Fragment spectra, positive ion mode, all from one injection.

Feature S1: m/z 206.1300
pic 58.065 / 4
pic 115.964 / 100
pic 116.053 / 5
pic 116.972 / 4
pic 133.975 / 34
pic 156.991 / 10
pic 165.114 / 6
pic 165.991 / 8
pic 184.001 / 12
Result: Unknown. Retention 11.4 min.

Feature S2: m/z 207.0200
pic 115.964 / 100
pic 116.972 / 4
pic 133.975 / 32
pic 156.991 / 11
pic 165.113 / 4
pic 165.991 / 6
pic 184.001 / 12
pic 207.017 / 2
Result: Not annotated. Retention 9.9 min.

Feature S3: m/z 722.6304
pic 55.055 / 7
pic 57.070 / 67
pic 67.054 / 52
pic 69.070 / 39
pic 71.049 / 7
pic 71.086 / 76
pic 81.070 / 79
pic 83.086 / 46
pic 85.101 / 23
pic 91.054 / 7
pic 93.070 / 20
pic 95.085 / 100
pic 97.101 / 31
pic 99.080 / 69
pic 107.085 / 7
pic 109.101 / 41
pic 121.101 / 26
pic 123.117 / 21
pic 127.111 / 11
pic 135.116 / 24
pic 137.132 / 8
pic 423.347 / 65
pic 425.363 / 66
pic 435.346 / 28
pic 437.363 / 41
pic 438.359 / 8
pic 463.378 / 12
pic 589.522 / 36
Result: Ion formula C44H84NO6+; adduct and structure open. Class: Glycerolipids. Retention 11.4 min.
Peak formulas, by exact mass: 589.522 C41H67NO+•; 463.378 C29H51O4+; 438.359 C26H48NO4+; 437.363 C27H49O4+; 435.346 C27H47O4+; 425.363 C26H49O4+; 423.347 C26H47O4+; 137.132 C10H17+; 135.116 C10H15+; 127.111 C8H15O+; 123.117 C9H15+; 121.101 C9H13+; 109.101 C8H13+; 107.085 C8H11+; 99.080 C6H11O+; 97.101 C7H13+; 95.085 C7H11+; 93.070 C7H9+; 91.054 C7H7+; 85.101 C6H13+; 83.086 C6H11+; 81.070 C6H9+; 71.086 C5H11+; 71.049 C4H7O+; 69.070 C5H9+; 67.054 C5H7+; 57.070 C4H9+; 55.055 C4H7+

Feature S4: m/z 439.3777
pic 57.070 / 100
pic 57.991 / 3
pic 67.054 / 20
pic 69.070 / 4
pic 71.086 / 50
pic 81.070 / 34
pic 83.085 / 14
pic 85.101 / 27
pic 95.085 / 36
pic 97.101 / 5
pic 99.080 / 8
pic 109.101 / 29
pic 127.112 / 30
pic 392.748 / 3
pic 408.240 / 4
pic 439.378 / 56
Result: Ion formula C27H51O4+; adduct and structure open. Retention 10.5 min.
Peak formulas, by exact mass: 439.378 precursor; 127.112 C8H15O+; 109.101 C8H13+; 99.080 C6H11O+; 97.101 C7H13+; 95.085 C7H11+; 85.101 C6H13+; 83.085 C6H11+; 81.070 C6H9+; 71.086 C5H11+; 69.070 C5H9+; 67.054 C5H7+; 57.070 C4H9+

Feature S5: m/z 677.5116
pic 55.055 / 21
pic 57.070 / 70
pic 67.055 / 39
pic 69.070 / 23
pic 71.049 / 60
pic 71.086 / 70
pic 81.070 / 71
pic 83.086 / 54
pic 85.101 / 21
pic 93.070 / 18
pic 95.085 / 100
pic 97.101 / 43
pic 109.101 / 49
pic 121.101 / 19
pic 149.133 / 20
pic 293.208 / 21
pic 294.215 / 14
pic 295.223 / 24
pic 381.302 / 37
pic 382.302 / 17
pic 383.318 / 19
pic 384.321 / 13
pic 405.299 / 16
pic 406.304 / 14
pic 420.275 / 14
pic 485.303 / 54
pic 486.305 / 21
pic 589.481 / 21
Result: Tentative composition C39H74KO6+. Retention 10.8 min.
Peak formulas, by exact mass: 149.133 C11H17+; 121.101 C9H13+; 109.101 C8H13+; 97.101 C7H13+; 95.085 C7H11+; 93.070 C7H9+; 85.101 C6H13+; 83.086 C6H11+; 81.070 C6H9+; 71.086 C5H11+; 71.049 C4H7O+; 69.070 C5H9+; 67.055 C5H7+; 57.070 C4H9+; 55.055 C4H7+

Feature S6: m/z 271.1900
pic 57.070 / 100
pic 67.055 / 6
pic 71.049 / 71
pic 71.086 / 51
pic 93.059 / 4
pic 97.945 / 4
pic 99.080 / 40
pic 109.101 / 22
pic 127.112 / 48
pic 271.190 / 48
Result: Ion formula C15H27O4+; adduct and structure open. Possibly formed in the source. Retention 10.2 min.
Peak formulas, by exact mass: 271.190 precursor; 127.112 C8H15O+ (loss of C7H12O3); 109.101 C8H13+ (loss of C7H14O4); 99.080 C6H11O+ (loss of C9H16O3); 71.086 C5H11+; 71.049 C4H7O+; 67.055 C5H7+; 57.070 C4H9+

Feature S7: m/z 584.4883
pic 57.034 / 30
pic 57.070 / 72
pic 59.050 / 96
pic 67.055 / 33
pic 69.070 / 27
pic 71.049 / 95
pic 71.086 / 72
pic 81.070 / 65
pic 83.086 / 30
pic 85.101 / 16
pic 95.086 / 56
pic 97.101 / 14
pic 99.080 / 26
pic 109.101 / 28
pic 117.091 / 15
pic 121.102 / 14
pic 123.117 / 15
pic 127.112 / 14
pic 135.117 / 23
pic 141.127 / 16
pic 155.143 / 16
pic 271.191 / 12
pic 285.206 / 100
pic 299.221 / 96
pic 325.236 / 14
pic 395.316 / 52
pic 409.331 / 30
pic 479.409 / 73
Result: Lipid: TG 31:1 (C34H62O6, [M+NH4]+). Sum composition; the individual chains are not resolved. Retention 10.4 min.
Peak formulas, by exact mass: 479.409 C30H55O4+ (loss of C4H11NO2); 409.331 C25H45O4+ (loss of C9H21NO2); 395.316 C24H43O4+ (loss of C10H23NO2); 325.236 C19H33O4+; 299.221 C17H31O4+; 285.206 C16H29O4+; 271.191 C15H27O4+; 155.143 C10H19O+; 141.127 C9H17O+; 135.117 C10H15+; 127.112 C8H15O+; 123.117 C9H15+; 121.102 C9H13+; 117.091 C6H13O2+; 109.101 C8H13+; 99.080 C6H11O+; 97.101 C7H13+; 95.086 C7H11+; 85.101 C6H13+; 83.086 C6H11+; 81.070 C6H9+; 71.086 C5H11+; 71.049 C4H7O+; 69.070 C5H9+; 67.055 C5H7+; 59.050 C3H7O+; 57.070 C4H9+; 57.034 C3H5O+

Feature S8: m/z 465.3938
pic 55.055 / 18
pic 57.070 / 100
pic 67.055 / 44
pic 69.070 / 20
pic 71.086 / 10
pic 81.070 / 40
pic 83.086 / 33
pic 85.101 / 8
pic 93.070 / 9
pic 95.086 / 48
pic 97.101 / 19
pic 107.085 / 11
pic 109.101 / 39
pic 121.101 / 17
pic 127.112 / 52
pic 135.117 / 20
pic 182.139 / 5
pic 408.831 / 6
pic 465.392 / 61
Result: Ion formula C29H53O4+; adduct and structure open. Possibly formed in the source. Retention 10.3 min.
Peak formulas, by exact mass: 465.392 precursor; 135.117 C10H15+; 127.112 C8H15O+; 121.101 C9H13+; 109.101 C8H13+; 107.085 C8H11+; 97.101 C7H13+; 95.086 C7H11+; 93.070 C7H9+; 85.101 C6H13+; 83.086 C6H11+; 81.070 C6H9+; 71.086 C5H11+; 69.070 C5H9+; 67.055 C5H7+; 57.070 C4H9+; 55.055 C4H7+

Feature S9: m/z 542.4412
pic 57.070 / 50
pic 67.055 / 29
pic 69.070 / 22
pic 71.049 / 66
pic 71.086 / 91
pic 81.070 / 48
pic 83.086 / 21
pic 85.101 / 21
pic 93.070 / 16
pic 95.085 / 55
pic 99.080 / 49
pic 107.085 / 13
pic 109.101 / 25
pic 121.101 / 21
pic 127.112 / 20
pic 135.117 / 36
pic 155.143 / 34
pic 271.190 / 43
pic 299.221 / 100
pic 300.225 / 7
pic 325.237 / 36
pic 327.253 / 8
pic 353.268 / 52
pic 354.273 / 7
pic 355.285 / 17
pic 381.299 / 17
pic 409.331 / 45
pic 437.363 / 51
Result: Ion formula C31H60NO6+; adduct and structure open. Retention 9.9 min.
Peak formulas, by exact mass: 437.363 C27H49O4+ (loss of C4H11NO2); 409.331 C25H45O4+ (loss of C6H15NO2); 381.299 C23H41O4+ (loss of C8H19NO2); 355.285 C21H39O4+ (loss of C10H21NO2); 353.268 C21H37O4+ (loss of C10H23NO2); 327.253 C19H35O4+; 325.237 C19H33O4+; 299.221 C17H31O4+; 271.190 C15H27O4+; 155.143 C10H19O+; 135.117 C10H15+; 127.112 C8H15O+; 121.101 C9H13+; 109.101 C8H13+; 107.085 C8H11+; 99.080 C6H11O+; 95.085 C7H11+; 93.070 C7H9+; 85.101 C6H13+; 83.086 C6H11+; 81.070 C6H9+; 71.086 C5H11+; 71.049 C4H7O+; 69.070 C5H9+; 67.055 C5H7+; 57.070 C4H9+

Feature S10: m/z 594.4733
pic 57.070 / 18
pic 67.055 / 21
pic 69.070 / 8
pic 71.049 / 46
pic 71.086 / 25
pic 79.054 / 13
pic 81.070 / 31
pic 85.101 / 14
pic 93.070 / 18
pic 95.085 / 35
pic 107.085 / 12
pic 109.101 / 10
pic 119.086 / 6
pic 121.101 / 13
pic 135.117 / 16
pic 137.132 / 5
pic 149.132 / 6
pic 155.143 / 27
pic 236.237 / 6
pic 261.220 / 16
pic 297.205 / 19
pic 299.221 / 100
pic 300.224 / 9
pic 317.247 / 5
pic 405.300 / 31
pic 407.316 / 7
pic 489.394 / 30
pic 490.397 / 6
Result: Level 3: TG 32:3 | C35H60O6 | [M+NH4]+. Sum composition; the individual chains are not resolved. Retention 10.0 min.
Peak formulas, by exact mass: 489.394 C31H53O4+ (loss of C4H11NO2); 407.316 C25H43O4+ (loss of C10H21NO2); 405.300 C25H41O4+ (loss of C10H23NO2); 317.247 C21H33O2+; 299.221 C17H31O4+; 297.205 C17H29O4+; 261.220 C18H29O+; 236.237 C16H30N+; 155.143 C10H19O+; 149.132 C11H17+; 137.132 C10H17+; 135.117 C10H15+; 121.101 C9H13+; 119.086 C9H11+; 109.101 C8H13+; 107.085 C8H11+; 95.085 C7H11+; 93.070 C7H9+; 85.101 C6H13+; 81.070 C6H9+; 79.054 C6H7+; 71.086 C5H11+; 71.049 C4H7O+; 69.070 C5H9+; 67.055 C5H7+; 57.070 C4H9+

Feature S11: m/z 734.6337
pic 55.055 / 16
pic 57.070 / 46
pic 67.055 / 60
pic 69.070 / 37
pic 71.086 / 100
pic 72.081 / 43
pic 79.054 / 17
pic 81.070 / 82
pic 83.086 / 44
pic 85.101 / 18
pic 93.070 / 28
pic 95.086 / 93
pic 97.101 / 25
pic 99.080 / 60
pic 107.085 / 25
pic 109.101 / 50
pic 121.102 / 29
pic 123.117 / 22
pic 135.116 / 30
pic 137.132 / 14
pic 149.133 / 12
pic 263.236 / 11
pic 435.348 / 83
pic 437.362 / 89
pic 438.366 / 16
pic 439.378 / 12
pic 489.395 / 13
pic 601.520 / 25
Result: Ion formula C45H84NO6+; adduct and structure open. Retention 10.8 min.
Peak formulas, by exact mass: 601.520 C39H69O4+ (loss of C6H15NO2); 489.395 C31H53O4+; 439.378 C27H51O4+; 437.362 C27H49O4+; 435.348 C27H47O4+; 263.236 C18H31O+; 149.133 C11H17+; 137.132 C10H17+; 135.116 C10H15+; 123.117 C9H15+; 121.102 C9H13+; 109.101 C8H13+; 107.085 C8H11+; 99.080 C6H11O+; 97.101 C7H13+; 95.086 C7H11+; 93.070 C7H9+; 85.101 C6H13+; 83.086 C6H11+; 81.070 C6H9+; 79.054 C6H7+; 71.086 C5H11+; 69.070 C5H9+; 67.055 C5H7+; 57.070 C4H9+; 55.055 C4H7+

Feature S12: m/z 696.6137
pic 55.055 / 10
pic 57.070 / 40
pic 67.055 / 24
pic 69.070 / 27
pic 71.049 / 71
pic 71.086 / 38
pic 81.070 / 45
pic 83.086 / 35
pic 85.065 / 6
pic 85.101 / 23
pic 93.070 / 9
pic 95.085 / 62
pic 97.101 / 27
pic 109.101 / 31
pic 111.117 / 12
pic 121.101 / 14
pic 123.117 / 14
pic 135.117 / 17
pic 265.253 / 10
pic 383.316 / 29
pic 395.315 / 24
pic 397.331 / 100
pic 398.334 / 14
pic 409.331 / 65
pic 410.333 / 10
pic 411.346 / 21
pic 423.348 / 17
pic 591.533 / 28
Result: Tentative composition C42H82NO6+. Retention 11.7 min.
Peak formulas, by exact mass: 591.533 C38H71O4+ (loss of C4H11NO2); 423.348 C26H47O4+; 411.346 C25H47O4+; 409.331 C25H45O4+; 397.331 C24H45O4+; 395.315 C24H43O4+; 383.316 C23H43O4+; 265.253 C18H33O+; 135.117 C10H15+; 123.117 C9H15+; 121.101 C9H13+; 111.117 C8H15+; 109.101 C8H13+; 97.101 C7H13+; 95.085 C7H11+; 93.070 C7H9+; 85.101 C6H13+; 85.065 C5H9O+; 83.086 C6H11+; 81.070 C6H9+; 71.086 C5H11+; 71.049 C4H7O+; 69.070 C5H9+; 67.055 C5H7+; 57.070 C4H9+; 55.055 C4H7+

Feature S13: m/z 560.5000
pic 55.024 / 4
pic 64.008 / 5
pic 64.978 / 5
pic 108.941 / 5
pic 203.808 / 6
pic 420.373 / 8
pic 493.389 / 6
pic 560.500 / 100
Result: Unknown. Retention 10.6 min.

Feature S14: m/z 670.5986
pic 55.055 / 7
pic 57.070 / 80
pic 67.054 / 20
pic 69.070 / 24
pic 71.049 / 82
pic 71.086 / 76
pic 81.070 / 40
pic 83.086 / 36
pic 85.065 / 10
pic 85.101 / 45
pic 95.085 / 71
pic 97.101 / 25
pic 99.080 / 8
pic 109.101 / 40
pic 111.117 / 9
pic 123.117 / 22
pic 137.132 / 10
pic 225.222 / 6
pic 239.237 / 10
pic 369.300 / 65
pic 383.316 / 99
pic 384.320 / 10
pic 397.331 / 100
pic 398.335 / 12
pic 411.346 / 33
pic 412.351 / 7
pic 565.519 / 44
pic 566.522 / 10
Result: Likely formula C40H76O6 ([M+NH4]+, ion C40H80NO6+). Class: Glycerolipids. Retention 11.6 min.
Peak formulas, by exact mass: 565.519 C36H69O4+ (loss of C4H11NO2); 411.346 C25H47O4+; 397.331 C24H45O4+; 383.316 C23H43O4+; 369.300 C22H41O4+; 239.237 C16H31O+; 225.222 C15H29O+; 137.132 C10H17+; 123.117 C9H15+; 111.117 C8H15+; 109.101 C8H13+; 99.080 C6H11O+; 97.101 C7H13+; 95.085 C7H11+; 85.101 C6H13+; 85.065 C5H9O+; 83.086 C6H11+; 81.070 C6H9+; 71.086 C5H11+; 71.049 C4H7O+; 69.070 C5H9+; 67.054 C5H7+; 57.070 C4H9+; 55.055 C4H7+

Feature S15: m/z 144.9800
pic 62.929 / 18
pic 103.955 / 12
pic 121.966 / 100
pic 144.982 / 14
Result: Not annotated. Retention 11.3 min.

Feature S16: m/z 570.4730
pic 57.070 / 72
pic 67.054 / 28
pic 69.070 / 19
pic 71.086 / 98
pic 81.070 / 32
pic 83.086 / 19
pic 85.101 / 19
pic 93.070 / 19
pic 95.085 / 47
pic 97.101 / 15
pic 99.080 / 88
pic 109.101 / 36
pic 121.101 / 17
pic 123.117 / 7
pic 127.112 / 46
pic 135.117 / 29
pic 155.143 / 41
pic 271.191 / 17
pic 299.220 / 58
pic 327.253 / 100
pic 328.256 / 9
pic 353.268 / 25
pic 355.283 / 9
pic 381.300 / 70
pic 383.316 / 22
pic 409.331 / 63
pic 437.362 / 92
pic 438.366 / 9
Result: [M+NH4]+ of TG 30:1, C33H60O6 (rule-based lipid annotation). Only the total of carbons and double bonds is known. Retention 10.2 min.
Peak formulas, by exact mass: 437.362 C27H49O4+ (loss of C6H15NO2); 409.331 C25H45O4+ (loss of C8H19NO2); 383.316 C23H43O4+ (loss of C10H21NO2); 381.300 C23H41O4+ (loss of C10H23NO2); 355.283 C21H39O4+; 353.268 C21H37O4+; 327.253 C19H35O4+; 271.191 C15H27O4+; 155.143 C10H19O+; 135.117 C10H15+; 127.112 C8H15O+; 123.117 C9H15+; 121.101 C9H13+; 109.101 C8H13+; 99.080 C6H11O+; 97.101 C7H13+; 95.085 C7H11+; 93.070 C7H9+; 85.101 C6H13+; 83.086 C6H11+; 81.070 C6H9+; 71.086 C5H11+; 69.070 C5H9+; 67.054 C5H7+; 57.070 C4H9+

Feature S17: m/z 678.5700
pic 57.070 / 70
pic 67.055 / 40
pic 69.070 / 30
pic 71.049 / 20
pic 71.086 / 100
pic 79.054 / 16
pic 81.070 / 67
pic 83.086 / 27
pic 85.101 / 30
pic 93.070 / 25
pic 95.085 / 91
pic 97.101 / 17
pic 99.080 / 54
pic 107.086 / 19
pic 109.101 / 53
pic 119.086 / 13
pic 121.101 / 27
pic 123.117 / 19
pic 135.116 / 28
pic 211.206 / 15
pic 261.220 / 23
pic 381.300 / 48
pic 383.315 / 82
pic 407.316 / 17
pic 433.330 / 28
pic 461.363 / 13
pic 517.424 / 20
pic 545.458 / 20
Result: Lipid: TG 38:3 (C41H72O6, [M+NH4]+). Retention 11.2 min.
Peak formulas, by exact mass: 517.424 C33H57O4+ (loss of C8H19NO2); 461.363 C29H49O4+; 433.330 C27H45O4+; 407.316 C25H43O4+; 383.315 C23H43O4+; 381.300 C23H41O4+; 261.220 C18H29O+; 211.206 C14H27O+; 135.116 C10H15+; 123.117 C9H15+; 121.101 C9H13+; 119.086 C9H11+; 109.101 C8H13+; 107.086 C8H11+; 99.080 C6H11O+; 97.101 C7H13+; 95.085 C7H11+; 93.070 C7H9+; 85.101 C6H13+; 83.086 C6H11+; 81.070 C6H9+; 79.054 C6H7+; 71.086 C5H11+; 71.049 C4H7O+; 69.070 C5H9+; 67.055 C5H7+; 57.070 C4H9+

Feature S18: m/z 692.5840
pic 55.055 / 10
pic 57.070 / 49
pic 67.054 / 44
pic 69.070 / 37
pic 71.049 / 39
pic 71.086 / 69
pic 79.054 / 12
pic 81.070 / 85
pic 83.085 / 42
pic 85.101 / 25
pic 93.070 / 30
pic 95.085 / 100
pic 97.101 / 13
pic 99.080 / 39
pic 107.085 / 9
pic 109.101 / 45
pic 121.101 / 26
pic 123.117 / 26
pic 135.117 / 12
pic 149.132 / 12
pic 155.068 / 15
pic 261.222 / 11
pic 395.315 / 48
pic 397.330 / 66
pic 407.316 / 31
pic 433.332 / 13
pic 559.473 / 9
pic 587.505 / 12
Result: triacylglycerol; TG 39:3; C42H74O6; [M+NH4]+. Retention 11.7 min.
Peak formulas, by exact mass: 559.473 C36H63O4+ (loss of C6H15NO2); 433.332 C27H45O4+; 407.316 C25H43O4+; 397.330 C24H45O4+; 395.315 C24H43O4+; 261.222 C18H29O+; 149.132 C11H17+; 135.117 C10H15+; 123.117 C9H15+; 121.101 C9H13+; 109.101 C8H13+; 107.085 C8H11+; 99.080 C6H11O+; 97.101 C7H13+; 95.085 C7H11+; 93.070 C7H9+; 85.101 C6H13+; 83.085 C6H11+; 81.070 C6H9+; 79.054 C6H7+; 71.086 C5H11+; 71.049 C4H7O+; 69.070 C5H9+; 67.054 C5H7+; 57.070 C4H9+; 55.055 C4H7+

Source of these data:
Source given for the study: food fermentation metagenome
Acquired on: Q Exactive
Preparation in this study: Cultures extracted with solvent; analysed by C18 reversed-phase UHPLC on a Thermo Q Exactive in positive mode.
Method: C18 RP-UHPLC positive, Q Exactive
Treatment: monoculture
Dataset: cheese cultures - Jan 2018
Tags: cheese, bacteria, fungi, untargeted
